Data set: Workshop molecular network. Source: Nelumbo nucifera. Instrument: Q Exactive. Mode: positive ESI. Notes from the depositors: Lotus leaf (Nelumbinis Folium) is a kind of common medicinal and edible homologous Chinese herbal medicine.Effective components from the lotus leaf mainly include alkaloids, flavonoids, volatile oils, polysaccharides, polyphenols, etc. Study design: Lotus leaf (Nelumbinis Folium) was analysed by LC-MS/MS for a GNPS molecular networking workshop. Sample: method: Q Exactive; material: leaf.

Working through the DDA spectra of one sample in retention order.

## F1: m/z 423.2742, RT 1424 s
67.0548,60.0 [C5H7+]  69.0340,40.0 [C4H5O+]  79.0547,42.6 [C6H7+]  81.0339,38.2 [C5H5O+]  81.0703,91.0 [C6H9+]  93.0701,68.6 [C7H9+]  95.0858,81.6 [C7H11+]  97.0287,100.0 [C5H5O2+]  99.0444,92.7 [C5H7O2+]  105.0701,28.5 [C8H9+]  107.0857,45.6 [C8H11+]  109.0285,43.5 [C6H5O2+]  109.1013,44.7 [C8H13+]  121.1011,67.4 [C9H13+]  123.1168,29.3 [C9H15+]  127.0388,93.8 [C6H7O3+]  133.1012,29.9 [C10H13+]  135.1165,42.6 [C10H15+]
Annotation: Ion formula C24H39O6+; adduct and structure open. Confidence 0.98.

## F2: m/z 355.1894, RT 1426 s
57.0705,9.6 [C4H9+]  67.0546,8.9 [C5H7+]  81.0704,21.8 [C6H9+]  84.9601,8.8  95.0859,16.1 [C7H11+]  107.0857,15.5 [C8H11+]  109.1013,12.5 [C8H13+]  121.1015,9.6 [C9H13+]  157.0646,68.4 [C11H9O+]  158.0676,8.9  159.0805,12.6 [C11H11O+]  219.1741,10.4 [C15H23O+]  234.1848,27.6  235.1882,10.7  249.9173,14.6  253.1580,100.0 [C18H21O+]  254.1608,22.1  267.9289,25.3
Annotation: Ion C22H27O4+, likely [M+H]+ of C22H26O4; structure open. Likely class: Steroids and steroid derivatives. Confidence 0.92.
Chance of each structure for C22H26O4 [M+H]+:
  0.35 CC(=O)Oc1ccc2c(c1)CCC1C2=CCC2(C)C(OC(C)=O)CCC12
  0.65 something else

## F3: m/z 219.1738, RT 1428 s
89.0599,0.6  121.1011,0.6 [C9H13+ loss of C6H10O]  161.1320,0.6 [C12H17+ loss of C3H6O]  203.1427,12.0 [C14H19O+ loss of CH4]  204.1463,2.0  219.1739,100.0 [C15H23O+ precursor]
Annotation: Ion formula C15H23O+; adduct and structure open. Confidence 0.96.

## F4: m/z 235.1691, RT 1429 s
57.0706,16.9 [C4H9+]  81.0703,4.1 [C6H9+]  93.0700,3.2 [C7H9+]  95.0857,4.1 [C7H11+]  104.0705,2.7  105.0701,2.5 [C8H9+]  107.0855,3.4 [C8H11+]  107.9599,3.7  109.1014,2.7 [C8H13+]  154.9662,2.5  161.1325,3.5 [C12H17+ loss of C3H6O2]  172.9773,6.4  179.1064,23.2 [C11H15O2+ loss of C4H8]  180.1102,3.5  195.0892,6.2  213.0110,6.0  221.1528,4.0  235.1687,100.0 [C15H23O2+ precursor]
Annotation: Ion formula C15H23O2+; adduct and structure open. Confidence 1.00.

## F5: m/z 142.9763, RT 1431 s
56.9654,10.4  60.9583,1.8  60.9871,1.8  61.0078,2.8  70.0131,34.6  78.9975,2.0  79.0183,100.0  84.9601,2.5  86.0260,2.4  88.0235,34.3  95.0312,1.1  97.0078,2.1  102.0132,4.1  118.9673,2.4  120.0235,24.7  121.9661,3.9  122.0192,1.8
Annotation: No annotation.

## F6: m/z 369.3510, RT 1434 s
69.0705,25.3 [C5H9+]  71.0862,25.4 [C5H11+]  81.0704,59.0 [C6H9+]  83.0860,38.1 [C6H11+]  95.0859,73.1 [C7H11+]  97.1014,23.4 [C7H13+]  107.0857,22.3 [C8H11+]  109.1013,71.5 [C8H13+]  121.1013,28.9 [C9H13+]  123.1168,30.6 [C9H15+]  133.1008,23.9 [C10H13+]  135.1167,66.4 [C10H15+]  147.1166,100.0 [C11H15+]  149.1321,35.3 [C11H17+]  161.1321,81.8 [C12H17+]  175.1480,29.2 [C13H19+]  215.1791,26.3 [C16H23+]  369.3510,56.9 [C27H45+ precursor]
Annotation: Ion formula C27H45+; adduct and structure open. Likely class: Steroids and steroid derivatives. Confidence 1.00.
Chance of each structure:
  0.18 Cholestan-3-One, CC(C)CCCC(C)C1CCC2C3CCC4CC(=O)CCC4(C)C3CCC12C as [M+H-H2O]+
  0.07 5-beta-cholestan-3-beta,6-beta-diol, CC(C)CCCC(C)C1CCC2C3CC(O)C4CC(O)CCC4(C)C3CCC12C as [M+H-2H2O]+
  0.06 5beta-cholestane-3alpha,7alpha-diol, CC(C)CCCC(C)C1CCC2C3C(O)CC4CC(O)CCC4(C)C3CCC12C as [M+H-2H2O]+
  0.06 5alpha-Hydroxycholesterol, CC(C)CCCC(C)C1CCC2C3CCC4(O)CC(O)CCC4(C)C3CCC12C as [M+H-2H2O]+
  0.05 CC(C)CCCC(C)C1CCC2C3CCC4CC(O)CC(O)C4(C)C3CCC12C as [M+H-2H2O]+
  0.58 something else

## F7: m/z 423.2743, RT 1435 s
67.0548,54.0 [C5H7+]  69.0341,27.2 [C4H5O+]  79.0547,41.0 [C6H7+]  81.0338,29.0 [C5H5O+]  81.0703,83.0 [C6H9+]  93.0702,50.4 [C7H9+]  95.0858,65.4 [C7H11+]  97.0287,94.0 [C5H5O2+]  99.0444,100.0 [C5H7O2+]  105.0701,23.1 [C8H9+]  107.0857,45.4 [C8H11+]  109.0285,36.8 [C6H5O2+]  109.1013,43.1 [C8H13+]  119.0853,28.5 [C9H11+]  121.1012,63.6 [C9H13+]  127.0389,75.7 [C6H7O3+]  133.1012,28.2 [C10H13+]  135.1167,39.2 [C10H15+]
Annotation: Ion formula C24H39O6+; adduct and structure open. Confidence 0.98.

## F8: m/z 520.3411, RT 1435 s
60.0814,2.9  67.0548,1.4  86.0969,12.0 [C5H12N+]  89.0600,2.8  95.0861,1.2  104.1072,56.1 [C5H14NO+]  105.1106,3.7  124.9997,2.8  133.0860,1.5  184.0730,100.0 [C5H15NO4P+]  185.0764,7.2  212.1179,1.7  299.0602,3.6  312.9370,1.4  452.0669,1.2  502.3278,1.8
Annotation: [M+H]+ of LPC 18:2, C26H50NO7P (rule-based lipid annotation).

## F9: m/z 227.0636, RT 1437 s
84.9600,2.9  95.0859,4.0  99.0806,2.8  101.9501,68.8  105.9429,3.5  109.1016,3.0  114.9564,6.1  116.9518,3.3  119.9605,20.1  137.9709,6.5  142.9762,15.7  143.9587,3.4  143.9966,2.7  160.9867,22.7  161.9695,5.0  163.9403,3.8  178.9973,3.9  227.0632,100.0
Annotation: No confident match or formula.

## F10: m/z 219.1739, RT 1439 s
55.0548,0.6 [C4H7+]  57.0705,1.0 [C4H9+]  89.0601,1.1  121.1009,0.6 [C9H13+ loss of C6H10O]  135.9262,0.5  161.1318,0.8 [C12H17+ loss of C3H6O]  176.9714,0.5  203.1426,11.2 [C14H19O+ loss of CH4]  204.1464,2.0  219.1738,100.0 [C15H23O+ precursor]
Annotation: Ion C15H23O+, likely [M+H]+ of C15H22O; structure open. Confidence 0.91.

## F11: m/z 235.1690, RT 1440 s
57.0706,20.5 [C4H9+]  81.0701,4.2 [C6H9+]  83.0860,2.7 [C6H11+]  93.0701,4.2 [C7H9+]  95.0859,6.4 [C7H11+]  104.0709,4.0  107.0855,3.4 [C8H11+]  109.9587,4.1  119.0854,3.4 [C9H11+]  121.1010,3.7 [C9H13+]  151.9489,2.9  154.9665,3.6  159.1165,3.5 [C12H15+ loss of C3H8O2]  172.9770,6.5  179.1064,23.8 [C11H15O2+ loss of C4H8]  195.0897,3.9  213.0114,5.4  235.1688,100.0 [C15H23O2+ precursor]
Annotation: Ion formula C15H23O2+; adduct and structure open. Confidence 1.00.

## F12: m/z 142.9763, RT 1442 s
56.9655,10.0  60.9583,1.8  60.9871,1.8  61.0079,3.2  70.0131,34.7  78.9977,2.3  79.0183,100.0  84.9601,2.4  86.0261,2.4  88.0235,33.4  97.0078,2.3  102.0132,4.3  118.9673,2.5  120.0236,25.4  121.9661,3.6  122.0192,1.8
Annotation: Not annotated.

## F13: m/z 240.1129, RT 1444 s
57.0705,12.0 [C4H9+]  89.0601,22.2  94.0655,71.8 [C6H8N+]  119.0604,96.3 [C7H7N2+]  122.0600,38.8 [C7H8NO+]  128.9506,18.5  130.9664,24.1  137.0707,20.2 [C7H9N2O+]  147.0549,17.9 [C8H7N2O+ loss of C6H7N]  148.9767,25.3  158.9485,19.3  176.9589,43.5  195.0914,100.0 [C13H11N2+ loss of CH3NO]  196.0956,17.4  200.2005,30.8  200.2370,64.5  223.0864,37.0 [C14H11N2O+ loss of NH3]  240.1130,59.3 [C14H14N3O+ precursor]
Annotation: Ion C14H14N3O+, likely [M+H]+ of C14H13N3O; structure open. Confidence 0.95.

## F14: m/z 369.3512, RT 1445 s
57.0707,28.2 [C4H9+]  71.0862,29.3 [C5H11+]  81.0703,67.8 [C6H9+]  83.0861,35.0 [C6H11+]  95.0859,87.3 [C7H11+]  97.1015,24.4 [C7H13+]  105.0704,23.8 [C8H9+]  107.0853,23.5 [C8H11+]  109.1013,91.9 [C8H13+]  121.1012,33.9 [C9H13+]  123.1168,34.3 [C9H15+]  133.1012,32.8 [C10H13+]  135.1167,76.1 [C10H15+]  147.1167,100.0 [C11H15+]  149.1324,31.2 [C11H17+]  161.1322,96.6 [C12H17+]  175.1476,46.7 [C13H19+]  369.3510,64.6 [C27H45+ precursor]
Annotation: Ion formula C27H45+; adduct and structure open. Likely class: Steroids and steroid derivatives. Confidence 1.00.

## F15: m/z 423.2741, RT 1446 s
67.0548,54.7 [C5H7+]  69.0341,35.0 [C4H5O+]  79.0547,31.6 [C6H7+]  81.0339,28.3 [C5H5O+]  81.0703,87.7 [C6H9+]  93.0703,52.8 [C7H9+]  95.0858,81.1 [C7H11+]  97.0287,100.0 [C5H5O2+]  99.0443,99.4 [C5H7O2+]  105.0700,25.3 [C8H9+]  107.0857,41.8 [C8H11+]  109.0286,38.1 [C6H5O2+]  109.1014,50.6 [C8H13+]  119.0855,28.0 [C9H11+]  121.1012,68.7 [C9H13+]  127.0390,86.3 [C6H7O3+]  135.1166,33.6 [C10H15+]  147.1165,25.9 [C11H15+]
Annotation: Ion formula C24H39O6+; adduct and structure open. Confidence 0.98.

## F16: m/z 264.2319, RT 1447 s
57.0704,3.4  67.0547,2.5  81.0702,3.9  95.0858,4.1 [C7H11+]  101.9501,22.0  119.0606,6.7  119.9604,7.0  137.9703,2.8  142.9763,17.6  146.0709,4.1  160.9868,27.0  167.9936,5.9  178.9976,5.1  195.0914,6.0  218.9105,2.5  219.1740,100.0 [C15H23O+ loss of C2H7N]  220.1774,18.5  264.2311,3.3 [C17H30NO+ precursor]
Annotation: Ion formula C17H30NO+; adduct and structure open. Likely class: Benzene and substituted derivatives. Confidence 0.92.

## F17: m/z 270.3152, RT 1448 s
57.0706,2.6 [C4H9+]  69.0703,0.9 [C5H9+]  71.0858,1.0 [C5H11+]  81.0701,1.4  83.0859,0.9 [C6H11+]  85.1014,1.8 [C6H13+]  88.0218,3.4  91.0542,0.8  95.0856,1.5  99.0806,1.0  109.1012,0.9  186.2213,11.2 [C12H28N+ loss of C6H12]  187.2242,1.6  195.1015,2.0  209.1608,0.8  228.2320,1.2  230.8915,0.8  270.3148,100.0 [C18H40N+ precursor]
Annotation: Ion formula C18H40N+; adduct and structure open. Likely class: Organonitrogen compounds. Possibly formed in the source. Confidence 0.99.

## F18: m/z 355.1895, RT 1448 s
67.0546,10.8 [C5H7+]  81.0703,21.8 [C6H9+]  84.9600,13.0  91.0577,9.0  95.0858,17.0 [C7H11+]  107.0856,14.1 [C8H11+]  109.1014,9.1 [C8H13+]  123.1164,9.8 [C9H15+]  157.0645,74.0 [C11H9O+]  159.0802,19.9 [C11H11O+]  178.1224,9.3  219.1735,17.0  234.1847,25.6  235.1884,13.9  249.9178,18.9  253.1581,100.0 [C18H21O+]  254.1614,23.8  267.9282,28.4
Annotation: Ion C22H27O4+, likely [M+H]+ of C22H26O4; structure open. Likely class: Steroids and steroid derivatives. Confidence 0.93.
Chance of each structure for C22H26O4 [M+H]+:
  0.13 CC(=O)Oc1ccc2c(c1)C=CC1C2CCC2(C)C(OC(C)=O)CCC12 (in silico)
  0.87 something else

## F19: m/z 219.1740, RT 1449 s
121.1012,0.7 [C9H13+ loss of C6H10O]  133.1010,0.5 [C10H13+ loss of C5H10O]  135.9263,0.7  161.1316,0.9  176.9712,0.7  203.1427,10.6 [C14H19O+ loss of CH4]  204.1460,2.1  205.1588,0.5 [C14H21O+ loss of CH2]  219.1739,100.0 [C15H23O+ precursor]
Annotation: Ion C15H23O+, likely [M+H]+ of C15H22O; structure open. Confidence 0.93.
Chance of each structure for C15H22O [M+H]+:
  0.16 3,5-Di-tert-butylbenzaldehyde, CC(C)(C)c1cc(C=O)cc(C(C)(C)C)c1
  0.84 something else

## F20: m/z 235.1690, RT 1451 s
57.0705,17.6 [C4H9+]  81.0702,4.0 [C6H9+]  83.0861,2.8 [C6H11+]  93.0700,3.0 [C7H9+]  95.0856,4.4 [C7H11+]  104.0704,2.7  109.1012,3.1 [C8H13+]  121.1010,2.6 [C9H13+]  123.1164,2.7 [C9H15+]  153.9479,3.0  154.9662,3.8  159.1163,3.1 [C12H15+ loss of C3H8O2]  172.9770,6.7  173.0119,3.0  179.1063,21.8 [C11H15O2+ loss of C4H8]  180.1092,2.8  213.0104,6.9  235.1687,100.0 [C15H23O2+ precursor]
Annotation: Ion formula C15H23O2+; adduct and structure open. Confidence 1.00.
